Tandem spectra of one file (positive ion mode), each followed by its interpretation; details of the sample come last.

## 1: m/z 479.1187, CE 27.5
151.0391; 100 = C8H7O3+
181.0495; 6 = C9H9O4+
209.0444; 6 = C10H9O5+
275.0551; 4 = C14H11O6+
Result: Ion formula C22H23O12+; adduct and structure open. Class: Benzene and substituted derivatives. (p = 0.96).

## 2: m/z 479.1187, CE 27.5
71.0490; 12 = C4H7O+
85.0281; 19 = C4H5O2+
153.0182; 6 = C7H5O4+
274.0471; 17 = C14H10O6+•
301.0341; 4
302.0421; 56 = C15H10O7+•
317.0655; 100 = C16H13O7+
318.0366; 5
318.0694; 4
333.0602; 46
479.1200; 27 = precursor
Result: Level 3: C22H22O12 | [M+H]+ | Isorhamnetin-3-O-glucoside or isomer | COc1cc(-c2oc3cc(O)cc(O)c3c(=O)c2OC2OC(CO)C(O)C(O)C2O)ccc1O Ambiguous: COc1c(-c2ccc(O)c(OC3OC(CO)C(O)C(O)C3O)c2)oc2cc(O)cc(O)c2c1=O fits too. Compound class: Flavonoids.

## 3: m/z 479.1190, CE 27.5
61.0293; 6 = C2H5O2+
71.0500; 17 = C4H7O+
85.0291; 23 = C4H5O2+
91.0397; 3
97.0290; 3
129.0548; 4 = C6H9O3+
137.0601; 4 = C8H9O2+
153.0182; 8 = C7H5O4+
219.0290; 3
285.0397; 4
302.0424; 10 = C15H10O7+•
317.0656; 100 = C16H13O7+
318.0369; 19 = C15H10O8+•
333.0605; 58 = C16H13O8+
Result: Ion formula C22H23O12+; adduct and structure open. Class: Flavonoids. (p = 0.99).

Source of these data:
Organism listed for the study: Ardisia japonica
Instrument: Q Exactive
Title: Reference metabolome of Ardisia japonica, several tissues, redundant spectra removed
